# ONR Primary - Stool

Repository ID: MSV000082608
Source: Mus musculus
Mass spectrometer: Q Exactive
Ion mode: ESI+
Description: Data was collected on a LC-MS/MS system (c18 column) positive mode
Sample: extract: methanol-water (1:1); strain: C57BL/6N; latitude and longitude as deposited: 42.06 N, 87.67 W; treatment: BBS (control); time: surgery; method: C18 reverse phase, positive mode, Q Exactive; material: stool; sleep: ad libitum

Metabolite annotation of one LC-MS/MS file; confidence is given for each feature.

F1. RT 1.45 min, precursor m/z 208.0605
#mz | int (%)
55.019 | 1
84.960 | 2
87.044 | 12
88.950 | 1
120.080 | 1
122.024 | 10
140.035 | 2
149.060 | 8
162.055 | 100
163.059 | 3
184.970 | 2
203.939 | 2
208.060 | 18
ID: C10H10NO4+; most likely C10H9NO4 as [M+H]+. No structure assigned. Estimated probability 0.89.
Assigned peaks: 208.060: C10H10NO4+ (precursor); 162.055: C9H8NO2+ (CH2O2 lost); 149.060: C9H9O2+ (CHNO2 lost); 122.024: C6H4NO2+ (C4H6O2 lost); 87.044: C4H7O2+ (C6H3NO2 lost)

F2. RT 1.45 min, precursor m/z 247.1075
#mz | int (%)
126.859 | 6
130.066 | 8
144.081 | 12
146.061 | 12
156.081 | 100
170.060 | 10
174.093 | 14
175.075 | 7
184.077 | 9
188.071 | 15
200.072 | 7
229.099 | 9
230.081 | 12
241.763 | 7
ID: C13H15N2O3+; most likely C13H14N2O3 as [M+H]+. No structure assigned. Estimated probability 0.97.
Possible structures for C13H14N2O3 [M+H]+ (probability): O=C(O)C1Cc2c([nH]c3ccccc23)C(CO)N1, p=0.36; N-Acetyltryptophan, CC(=O)NC(Cc1c[nH]c2ccccc12)C(=O)O, p=0.04; not listed, p=0.60
Assigned peaks: 230.081: C13H12NO3+ (NH3 lost); 188.071: C11H10NO2+ (C2H5NO lost); 175.075: C11H11O2+ (C2H4N2O lost); 170.060: C11H8NO+ (C2H7NO2 lost); 156.081: C11H10N+ (C2H5NO3 lost); 146.061: C9H8NO+ (C4H7NO2 lost); 144.081: C10H10N+ (C3H5NO3 lost); 130.066: C9H8N+ (C4H7NO3 lost)

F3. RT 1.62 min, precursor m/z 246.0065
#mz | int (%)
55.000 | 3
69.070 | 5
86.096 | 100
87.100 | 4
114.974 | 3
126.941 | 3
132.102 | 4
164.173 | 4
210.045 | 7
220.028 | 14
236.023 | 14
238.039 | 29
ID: Unknown.

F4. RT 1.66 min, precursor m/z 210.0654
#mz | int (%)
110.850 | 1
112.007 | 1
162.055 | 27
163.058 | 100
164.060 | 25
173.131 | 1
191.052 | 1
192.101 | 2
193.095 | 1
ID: No confident match or formula.

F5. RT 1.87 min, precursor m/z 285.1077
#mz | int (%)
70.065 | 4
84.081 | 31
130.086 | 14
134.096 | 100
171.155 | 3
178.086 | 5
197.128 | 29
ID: Best formula C12H16N2O6 as [M+H]+; not identified further.
Assigned peaks: 197.128: C10H17N2O2+ (C2O4 lost); 178.086: C10H12NO2+ (C2H5NO4 lost); 134.096: C9H12N+ (C3H5NO6 lost); 130.086: C6H12NO2+ (C6H5NO4 lost); 84.081: C5H10N+

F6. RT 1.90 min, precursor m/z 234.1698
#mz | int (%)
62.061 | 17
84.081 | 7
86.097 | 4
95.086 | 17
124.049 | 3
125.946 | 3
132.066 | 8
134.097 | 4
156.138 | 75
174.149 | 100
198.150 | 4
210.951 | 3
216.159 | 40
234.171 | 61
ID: C11H24NO4+; most likely C11H23NO4 as [M+H]+. No structure assigned. Estimated probability 0.99.
Possible structures for C11H23NO4 [M+H]+ (probability): CCCCCC(O)C(CC(=O)O)NCCO (in silico), p=0.10; not listed, p=0.90
Assigned peaks: 234.171: C11H24NO4+ (precursor); 216.159: C11H22NO3+ (H2O lost); 174.149: C9H20NO2+ (C2H4O2 lost); 156.138: C9H18NO+ (C2H6O3 lost); 134.097: C9H12N+ (C2H12O4 lost); 132.066: C5H10NO3+ (C6H14O lost); 95.086: C7H11+ (C4H13NO4 lost); 84.081: C5H10N+ (C6H14O4 lost); 62.061: C2H8NO+ (C9H16O3 lost)

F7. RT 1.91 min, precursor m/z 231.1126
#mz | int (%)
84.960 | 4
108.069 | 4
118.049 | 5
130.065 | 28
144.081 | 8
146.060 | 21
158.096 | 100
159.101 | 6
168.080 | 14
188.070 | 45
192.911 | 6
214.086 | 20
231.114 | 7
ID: [M+H]+, C13H14N2O2, CC1NC(C(=O)O)Cc2c1[nH]c1ccccc21, Tetrahydroharman-3-carboxylic acid [level 2] Regioisomers cannot be ruled out by MS2.
Assigned peaks: 231.114: C13H15N2O2+ (precursor); 214.086: C13H12NO2+ (NH3 lost); 188.070: C11H10NO2+ (C2H5N lost); 168.080: C12H10N+ (CH5NO2 lost); 158.096: C11H12N+ (C2H3NO2 lost); 146.060: C9H8NO+ (C4H7NO lost); 144.081: C10H10N+ (C3H5NO2 lost); 130.065: C9H8N+ indolylmethyl (quinolinium)

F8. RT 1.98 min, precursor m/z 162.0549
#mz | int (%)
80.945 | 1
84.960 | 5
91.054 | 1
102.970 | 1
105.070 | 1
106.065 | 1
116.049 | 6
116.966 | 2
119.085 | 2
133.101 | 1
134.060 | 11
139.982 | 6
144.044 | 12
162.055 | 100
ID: C9H8NO2+; most likely C9H7NO2 as [M+H]+. No structure assigned. Estimated probability 0.91.
Assigned peaks: 162.055: C9H8NO2+ (precursor); 144.044: C9H6NO+ (H2O lost); 134.060: C8H8NO+ (CO lost); 116.049: C8H6N+ (CH2O2 lost); 106.065: C7H8N+ (C2O2 lost); 91.054: C7H7+ (C2HNO2 lost)

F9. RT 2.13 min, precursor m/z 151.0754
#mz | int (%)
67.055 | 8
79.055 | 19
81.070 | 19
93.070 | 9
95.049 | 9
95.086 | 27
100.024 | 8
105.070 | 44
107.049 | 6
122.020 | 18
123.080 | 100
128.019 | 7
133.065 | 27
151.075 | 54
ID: The ion is C9H11O2+. Estimated probability 1.00.
Possible structures for C9H12O3 [M+H-H2O]+ (probability): 4-(cyclopenten-1-yl)-4-oxobutanoic acid, O=C(O)CCC(=O)C1=CCCC1, p=0.12; 3-(4-oxocyclohex-2-en-1-yl)propanoic acid, O=C(O)CCC1C=CC(=O)CC1, p=0.08; not listed, p=0.80
Assigned peaks: 151.075: C9H11O2+ (precursor); 133.065: C9H9O+ (H2O lost); 123.080: C8H11O+ (CO lost); 107.049: C7H7O+ (C2H4O lost); 105.070: C8H9+ (CH2O2 lost); 95.086: C7H11+ (C2O2 lost); 95.049: C6H7O+ (C3H4O lost); 93.070: C7H9+ (C2H2O2 lost); 81.070: C6H9+ (C3H2O2 lost); 79.055: C6H7+ (C3H4O2 lost); 67.055: C5H7+ (C4H4O2 lost)

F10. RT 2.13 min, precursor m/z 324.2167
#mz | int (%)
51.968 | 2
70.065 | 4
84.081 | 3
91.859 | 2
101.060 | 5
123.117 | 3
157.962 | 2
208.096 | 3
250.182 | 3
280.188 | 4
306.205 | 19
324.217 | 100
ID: The ion is C18H30NO4+. Estimated probability 0.99.
Assigned peaks: 324.217: C18H30NO4+ (precursor); 306.205: C18H28NO3+ (H2O lost); 208.096: C11H14NO3+ (C7H16O lost); 123.117: C9H15+; 101.060: C5H9O2+; 84.081: C5H10N+; 70.065: C4H8N+

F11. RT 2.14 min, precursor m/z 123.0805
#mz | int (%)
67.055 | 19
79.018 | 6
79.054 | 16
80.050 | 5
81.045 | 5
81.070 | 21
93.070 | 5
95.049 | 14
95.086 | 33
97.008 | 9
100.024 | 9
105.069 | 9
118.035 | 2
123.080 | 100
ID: The ion is C8H11O+. Estimated probability 1.00.
Assigned peaks: 123.080: C8H11O+ (precursor); 105.069: C8H9+ (H2O lost); 95.086: C7H11+ (CO lost); 95.049: C6H7O+ (C2H4 lost); 93.070: C7H9+ (CH2O lost); 81.070: C6H9+ (C2H2O lost); 79.054: C6H7+ (C2H4O lost); 79.018: C5H3O+ (C3H8 lost); 67.055: C5H7+ (C3H4O lost)

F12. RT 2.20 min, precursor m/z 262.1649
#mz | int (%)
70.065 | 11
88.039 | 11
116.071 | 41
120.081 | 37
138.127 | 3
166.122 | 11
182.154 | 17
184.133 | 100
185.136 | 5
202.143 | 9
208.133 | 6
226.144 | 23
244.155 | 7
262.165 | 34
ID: C12H24NO5+; most likely C12H23NO5 as [M+H]+. No structure assigned. Estimated probability 1.00.
Assigned peaks: 262.165: C12H24NO5+ (precursor); 244.155: C12H22NO4+ (H2O lost); 226.144: C12H20NO3+ (2 H2O lost); 208.133: C12H18NO2+ (3 H2O lost); 202.143: C10H20NO3+ (C2H4O2 lost); 184.133: C10H18NO2+ (C2H6O3 lost); 182.154: C11H20NO+ (CH4O4 lost); 166.122: C10H16NO+ (C2H8O4 lost); 120.081: C8H10N+ (C4H14O5 lost); 116.071: C5H10NO2+ (C7H14O3 lost); 88.039: C3H6NO2+ (C9H18O3 lost); 70.065: C4H8N+ (C8H16O5 lost)

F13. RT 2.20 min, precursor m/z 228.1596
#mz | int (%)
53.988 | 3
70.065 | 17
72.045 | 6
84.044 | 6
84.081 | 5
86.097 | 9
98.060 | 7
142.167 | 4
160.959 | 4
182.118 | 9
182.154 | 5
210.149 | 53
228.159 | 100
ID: The ion is C12H22NO3+. Estimated probability 0.99.
Assigned peaks: 228.159: C12H22NO3+ (precursor); 210.149: C12H20NO2+ (H2O lost); 182.154: C11H20NO+ (CH2O2 lost); 182.118: C10H16NO2+ (C2H6O lost); 98.060: C5H8NO+ (C7H14O2 lost); 86.097: C5H12N+ (C7H10O3 lost); 84.081: C5H10N+ (C7H12O3 lost); 84.044: C4H6NO+ (C8H16O2 lost); 72.045: C3H6NO+ (C9H16O2 lost); 70.065: C4H8N+ (C8H14O3 lost)

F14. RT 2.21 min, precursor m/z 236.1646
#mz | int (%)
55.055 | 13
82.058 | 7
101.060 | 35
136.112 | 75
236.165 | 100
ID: The ion is C14H22NO2+. Estimated probability 1.00.
Assigned peaks: 236.165: C14H22NO2+ (precursor); 136.112: C9H14N+ (C5H8O2 lost); 101.060: C5H9O2+ (C9H13N lost); 55.055: C4H7+ (C10H15NO2 lost)

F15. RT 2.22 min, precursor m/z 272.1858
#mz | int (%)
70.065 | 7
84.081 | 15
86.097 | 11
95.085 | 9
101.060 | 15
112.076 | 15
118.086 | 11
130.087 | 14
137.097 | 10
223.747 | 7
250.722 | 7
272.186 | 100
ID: The ion is C14H26NO4+. Estimated probability 0.99.
Assigned peaks: 272.186: C14H26NO4+ (precursor); 137.097: C9H13O+ (C5H13NO3 lost); 130.087: C6H12NO2+ (C8H14O2 lost); 118.086: C5H12NO2+ (C9H14O2 lost); 112.076: C6H10NO+ (C8H16O3 lost); 101.060: C5H9O2+ (C9H17NO2 lost); 95.085: C7H11+ (C7H15NO4 lost); 86.097: C5H12N+ (C9H14O4 lost); 84.081: C5H10N+ (C9H16O4 lost); 70.065: C4H8N+

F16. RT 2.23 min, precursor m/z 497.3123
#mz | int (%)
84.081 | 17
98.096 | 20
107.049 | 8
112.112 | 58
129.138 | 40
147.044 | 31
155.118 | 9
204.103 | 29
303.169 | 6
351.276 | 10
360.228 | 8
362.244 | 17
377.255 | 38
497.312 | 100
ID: C28H41N4O4+; most likely C28H40N4O4 as [M+H]+. No structure assigned. Estimated probability 0.92.
Possible structures for C28H40N4O4 [M+H]+ (probability): O=C1CC(c2ccc(O)cc2)NCCCNCCCCN(C(=O)CCc2ccc(O)cc2)CCCN1 (in silico), p=0.20; not listed, p=0.80
Assigned peaks: 497.312: C28H41N4O4+ (precursor); 377.255: C20H33N4O3+ (C8H8O lost); 362.244: C20H32N3O3+ (C8H9NO lost); 360.228: C20H30N3O3+ (C8H11NO lost); 351.276: C19H35N4O2+ (C9H6O2 lost); 303.169: C17H23N2O3+ (C11H18N2O lost); 204.103: C12H14NO2+; 155.118: C8H15N2O+; 147.044: C9H7O2+; 129.138: C7H17N2+; 112.112: C7H14N+; 107.049: C7H7O+; 98.096: C6H12N+; 84.081: C5H10N+

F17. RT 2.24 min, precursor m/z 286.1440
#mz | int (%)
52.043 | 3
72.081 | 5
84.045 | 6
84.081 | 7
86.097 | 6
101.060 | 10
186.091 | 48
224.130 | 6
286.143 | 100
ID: The ion is C17H20NO3+. Estimated probability 1.00.
Assigned peaks: 286.143: C17H20NO3+ (precursor); 186.091: C12H12NO+ (C5H8O2 lost); 101.060: C5H9O2+ (C12H11NO lost); 86.097: C5H12N+; 84.081: C5H10N+; 84.045: C4H6NO+; 72.081: C4H10N+

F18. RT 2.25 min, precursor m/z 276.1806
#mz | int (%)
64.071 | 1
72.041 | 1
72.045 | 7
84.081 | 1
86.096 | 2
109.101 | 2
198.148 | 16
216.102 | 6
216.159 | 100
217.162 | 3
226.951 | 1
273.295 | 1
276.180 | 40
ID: C13H26NO5+; most likely C13H25NO5 as [M+H]+. No structure assigned. Estimated probability 0.95.
Assigned peaks: 276.180: C13H26NO5+ (precursor); 216.159: C11H22NO3+ (C2H4O2 lost); 198.148: C11H20NO2+ (C2H6O3 lost); 72.045: C3H6NO+

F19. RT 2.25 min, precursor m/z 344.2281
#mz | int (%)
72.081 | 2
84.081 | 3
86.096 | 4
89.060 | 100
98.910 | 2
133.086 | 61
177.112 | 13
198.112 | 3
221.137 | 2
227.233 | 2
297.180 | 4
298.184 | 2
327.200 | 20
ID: C14H30O8, seen as [M+NH4]+; assigned to heptaethylene glycol, OCCOCCOCCOCCOCCOCCOCCO. Estimated probability 0.95.
Possible structures for C14H30O8 [M+NH4]+ (probability): heptaethylene glycol, OCCOCCOCCOCCOCCOCCOCCO, p=0.95; not listed, p=0.05
Assigned peaks: 327.200: C14H31O8+ (NH3 lost); 177.112: C8H17O4+ (piece *CCOCCOCCOCCO); 133.086: C6H13O3+ (piece *CCOCCOCCO); 89.060: C4H9O2+ (piece *CCOCCO)

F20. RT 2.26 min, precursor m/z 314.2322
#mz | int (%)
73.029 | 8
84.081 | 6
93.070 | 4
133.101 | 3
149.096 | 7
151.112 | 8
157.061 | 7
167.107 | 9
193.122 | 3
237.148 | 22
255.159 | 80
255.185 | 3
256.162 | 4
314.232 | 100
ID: C17H32NO4+; most likely C17H32NO4 as [M]+. No structure assigned. Estimated probability 0.95.
Assigned peaks: 314.232: C17H32NO4+ (precursor); 255.159: C14H23O4+ (C3H9N lost); 237.148: C14H21O3+ (C3H11NO lost); 167.107: C10H15O2+ (C7H17NO2 lost); 151.112: C10H15O+ (C7H17NO3 lost); 149.096: C10H13O+ (C7H19NO3 lost); 133.101: C10H13+ (C7H19NO4 lost); 93.070: C7H9+; 84.081: C5H10N+; 73.029: C3H5O2+

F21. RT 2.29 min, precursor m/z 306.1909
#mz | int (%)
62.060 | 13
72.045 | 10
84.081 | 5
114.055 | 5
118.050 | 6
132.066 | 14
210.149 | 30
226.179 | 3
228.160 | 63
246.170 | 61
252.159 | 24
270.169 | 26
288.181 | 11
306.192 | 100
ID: C14H28NO6+; most likely C14H27NO6 as [M+H]+. No structure assigned. Estimated probability 0.99.
Assigned peaks: 306.192: C14H28NO6+ (precursor); 288.181: C14H26NO5+ (H2O lost); 270.169: C14H24NO4+ (2 H2O lost); 252.159: C14H22NO3+ (3 H2O lost); 246.170: C12H24NO4+ (C2H4O2 lost); 228.160: C12H22NO3+ (C2H6O3 lost); 226.179: C13H24NO2+ (CH4O4 lost); 210.149: C12H20NO2+ (C2H8O4 lost); 132.066: C5H10NO3+ (C9H18O3 lost); 118.050: C4H8NO3+ (C10H20O3 lost); 114.055: C5H8NO2+ (C9H20O4 lost); 84.081: C5H10N+; 72.045: C3H6NO+; 62.060: C2H8NO+

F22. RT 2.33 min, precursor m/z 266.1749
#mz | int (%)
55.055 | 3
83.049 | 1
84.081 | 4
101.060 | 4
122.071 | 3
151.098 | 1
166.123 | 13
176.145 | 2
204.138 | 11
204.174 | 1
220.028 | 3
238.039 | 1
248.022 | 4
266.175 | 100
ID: The ion is C15H24NO3+. Estimated probability 0.99.
Assigned peaks: 266.175: C15H24NO3+ (precursor); 204.174: C14H22N+ (CH2O3 lost); 204.138: C13H18NO+ (C2H6O2 lost); 166.123: C10H16NO+ (C5H8O2 lost); 101.060: C5H9O2+ (C10H15NO lost); 84.081: C5H10N+ (C10H14O3 lost); 83.049: C5H7O+ (C10H17NO2 lost); 55.055: C4H7+

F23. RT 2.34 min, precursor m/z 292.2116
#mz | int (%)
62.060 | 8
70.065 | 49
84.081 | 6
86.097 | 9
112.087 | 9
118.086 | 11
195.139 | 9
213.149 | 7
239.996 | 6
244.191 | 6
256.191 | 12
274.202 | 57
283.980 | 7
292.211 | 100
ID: C14H30NO5+; most likely C14H29NO5 as [M+H]+. No structure assigned. Estimated probability 0.91.
Assigned peaks: 292.211: C14H30NO5+ (precursor); 274.202: C14H28NO4+ (H2O lost); 256.191: C14H26NO3+ (2 H2O lost); 244.191: C13H26NO3+ (CH4O2 lost); 213.149: C12H21O3+ (C2H9NO2 lost); 195.139: C12H19O2+ (C2H11NO3 lost); 118.086: C5H12NO2+ (C9H18O3 lost); 86.097: C5H12N+; 84.081: C5H10N+; 70.065: C4H8N+; 62.060: C2H8NO+

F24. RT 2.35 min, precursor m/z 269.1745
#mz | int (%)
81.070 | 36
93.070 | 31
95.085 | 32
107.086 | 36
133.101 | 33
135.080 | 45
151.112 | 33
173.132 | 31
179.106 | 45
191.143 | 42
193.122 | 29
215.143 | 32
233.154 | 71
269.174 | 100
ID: C15H25O4+; most likely C15H24O4 as [M+H]+. No structure assigned. Estimated probability 0.89.
Possible structures for C15H24O4 [M+H]+ (probability): Deoxydihydro-artemisinin, CC1CCC2C(C)C(O)OC3OC4(C)CCC1C32O4, p=0.08; CC1CCC2C(C)COC3OC4(C)CCC1C32OO4, p=0.03; not listed, p=0.89
Assigned peaks: 269.174: C15H25O4+ (precursor); 233.154: C15H21O2+ (2 H2O lost); 215.143: C15H19O+ (3 H2O lost); 193.122: C12H17O2+ (C3H8O2 lost); 191.143: C13H19O+ (C2H6O3 lost); 179.106: C11H15O2+ (C4H10O2 lost); 173.132: C13H17+ (C2H8O4 lost); 151.112: C10H15O+ (C5H10O3 lost); 135.080: C9H11O+ (C6H14O3 lost); 133.101: C10H13+ (C5H12O4 lost); 107.086: C8H11+ (C7H14O4 lost); 95.085: C7H11+ (C8H14O4 lost); 93.070: C7H9+ (C8H16O4 lost); 81.070: C6H9+ (C9H16O4 lost)

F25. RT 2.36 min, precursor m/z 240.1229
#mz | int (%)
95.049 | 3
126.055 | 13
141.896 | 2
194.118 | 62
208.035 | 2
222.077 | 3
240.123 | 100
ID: Tentative composition C12H18NO4+. Estimated probability 0.78.
Assigned peaks: 240.123: C12H18NO4+ (precursor); 194.118: C11H16NO2+ (CH2O2 lost); 126.055: C6H8NO2+ (C6H10O2 lost); 95.049: C6H7O+ (C6H11NO3 lost)

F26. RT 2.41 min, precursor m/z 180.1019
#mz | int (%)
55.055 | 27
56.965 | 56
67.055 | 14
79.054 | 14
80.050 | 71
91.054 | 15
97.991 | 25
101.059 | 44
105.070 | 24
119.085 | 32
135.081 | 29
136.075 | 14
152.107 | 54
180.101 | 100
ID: The ion is C10H14NO2+. Estimated probability 0.94.
Possible structures for C10H14NO2 [M]+ (probability): carboxybutylpyridinium, O=C(O)CCCC[n+]1ccccc1, p=0.24; not listed, p=0.76
Assigned peaks: 180.101: C10H14NO2+ (precursor); 152.107: C9H14NO+ (CO lost); 136.075: C8H10NO+ (C2H4O lost); 135.081: C9H11O+ (CH3NO lost); 119.085: C9H11+ (CH3NO2 lost); 105.070: C8H9+ (C2H5NO2 lost); 101.059: C5H9O2+ (C5H5N lost); 91.054: C7H7+ (C3H7NO2 lost); 80.050: C5H6N+ (C5H8O2 lost); 79.054: C6H7+ (C4H7NO2 lost); 67.055: C5H7+ (C5H7NO2 lost); 55.055: C4H7+ (C6H7NO2 lost)

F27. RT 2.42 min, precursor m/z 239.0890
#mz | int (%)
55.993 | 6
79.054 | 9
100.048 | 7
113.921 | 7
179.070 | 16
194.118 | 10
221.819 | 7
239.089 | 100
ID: Not annotated.

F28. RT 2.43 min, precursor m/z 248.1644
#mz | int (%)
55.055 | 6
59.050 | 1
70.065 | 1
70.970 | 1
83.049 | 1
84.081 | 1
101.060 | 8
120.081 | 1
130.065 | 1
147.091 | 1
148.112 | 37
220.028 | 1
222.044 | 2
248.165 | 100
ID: The ion is C15H22NO2+. Estimated probability 1.00.
Assigned peaks: 248.165: C15H22NO2+ (precursor); 148.112: C10H14N+ (C5H8O2 lost); 101.060: C5H9O2+ (C10H13N lost); 55.055: C4H7+ (C11H15NO2 lost)

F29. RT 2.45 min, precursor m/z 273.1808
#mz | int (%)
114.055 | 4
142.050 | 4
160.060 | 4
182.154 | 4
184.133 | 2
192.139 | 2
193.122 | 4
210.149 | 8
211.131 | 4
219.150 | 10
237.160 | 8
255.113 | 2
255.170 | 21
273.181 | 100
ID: C13H25N2O4+; most likely C13H24N2O4 as [M+H]+. No structure assigned. Estimated probability 0.86.
Assigned peaks: 273.181: C13H25N2O4+ (precursor); 255.170: C13H23N2O3+ (H2O lost); 237.160: C13H21N2O2+ (2 H2O lost); 219.150: C13H19N2O+ (3 H2O lost); 210.149: C12H20NO2+ (CH5NO2 lost); 193.122: C12H17O2+ (CH8N2O2 lost); 192.139: C12H18NO+ (CH7NO3 lost); 184.133: C10H18NO2+ (C3H7NO2 lost); 182.154: C11H20NO+ (C2H5NO3 lost); 160.060: C6H10NO4+ (C7H15N lost); 142.050: C6H8NO3+ (C7H17NO lost); 114.055: C5H8NO2+ (C8H17NO2 lost)

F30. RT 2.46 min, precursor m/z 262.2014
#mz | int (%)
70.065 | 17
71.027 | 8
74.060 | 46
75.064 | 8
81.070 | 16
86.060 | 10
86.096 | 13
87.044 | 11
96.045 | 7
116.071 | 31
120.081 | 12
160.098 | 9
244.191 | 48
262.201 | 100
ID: C13H28NO4+; most likely C13H27NO4 as [M+H]+. No structure assigned. Estimated probability 0.83.
Assigned peaks: 262.201: C13H28NO4+ (precursor); 244.191: C13H26NO3+ (H2O lost); 120.081: C8H10N+ (C5H18O4 lost); 116.071: C5H10NO2+ (C8H18O2 lost); 96.045: C5H6NO+ (C8H22O3 lost); 87.044: C4H7O2+ (C9H21NO2 lost); 86.096: C5H12N+ (C8H16O4 lost); 86.060: C4H8NO+ (C9H20O3 lost); 81.070: C6H9+ (C7H19NO4 lost); 74.060: C3H8NO+ (C10H20O3 lost); 70.065: C4H8N+ (C9H20O4 lost)

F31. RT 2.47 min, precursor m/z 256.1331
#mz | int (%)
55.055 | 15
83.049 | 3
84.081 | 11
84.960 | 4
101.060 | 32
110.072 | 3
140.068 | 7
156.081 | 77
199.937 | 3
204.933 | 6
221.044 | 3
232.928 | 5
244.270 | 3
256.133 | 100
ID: C16H18NO2+; most likely C16H18NO2 as [M]+. No structure assigned. Likely class: Pyridines and derivatives. Estimated probability 0.94.
Possible structures for C16H18NO2 [M]+ (probability): O=C(O)CCCC[n+]1ccc(-c2ccccc2)cc1 (in silico), p=0.18; O=C(O)CCCC[n+]1cccc(-c2ccccc2)c1 (in silico), p=0.03; not listed, p=0.79
Assigned peaks: 256.133: C16H18NO2+ (precursor); 156.081: C11H10N+ (C5H8O2 lost); 101.060: C5H9O2+ (C11H9N lost); 84.081: C5H10N+ (C11H8O2 lost); 83.049: C5H7O+ (C11H11NO lost); 55.055: C4H7+

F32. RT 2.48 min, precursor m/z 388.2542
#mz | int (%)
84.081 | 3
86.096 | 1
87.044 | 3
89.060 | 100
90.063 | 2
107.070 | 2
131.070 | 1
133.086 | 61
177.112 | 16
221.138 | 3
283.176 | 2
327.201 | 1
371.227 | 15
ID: C16H34O9, seen as [M+NH4]+; assigned to Octaethylene glycol, OCCOCCOCCOCCOCCOCCOCCOCCO. Estimated probability 0.90.
Possible structures for C16H34O9 [M+NH4]+ (probability): Octaethylene glycol, OCCOCCOCCOCCOCCOCCOCCOCCO, p=0.90; not listed, p=0.10
Assigned peaks: 371.227: C16H35O9+ (NH3 lost); 177.112: C8H17O4+ (piece *CCOCCOCCOCCO); 133.086: C6H13O3+ (piece *CCOCCOCCO); 89.060: C4H9O2+ (piece *CCOCCO)

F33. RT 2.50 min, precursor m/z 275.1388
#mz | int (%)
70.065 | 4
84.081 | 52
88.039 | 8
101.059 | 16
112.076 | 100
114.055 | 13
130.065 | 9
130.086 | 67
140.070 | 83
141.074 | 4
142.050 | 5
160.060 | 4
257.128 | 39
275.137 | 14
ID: C15H19N2O3+; most likely C15H18N2O3 as [M+H]+. No structure assigned. Estimated probability 0.96.
Possible structures for C15H18N2O3 [M+H]+ (probability): O=C(O)CCCCNCC(=O)c1c[nH]c2ccccc12 (in silico), p=0.10; not listed, p=0.90
Assigned peaks: 275.137: C15H19N2O3+ (precursor); 257.128: C15H17N2O2+ (H2O lost); 142.050: C6H8NO3+ (C9H11N lost); 140.070: C7H10NO2+ (C8H9NO lost); 130.086: C6H12NO2+ (C9H7NO lost); 130.065: C9H8N+ (C6H11NO3 lost); 114.055: C5H8NO2+ (C10H11NO lost); 112.076: C6H10NO+ (C9H9NO2 lost); 101.059: C5H9O2+ (C10H10N2O lost); 88.039: C3H6NO2+ (C12H13NO lost); 84.081: C5H10N+ (C10H9NO3 lost)
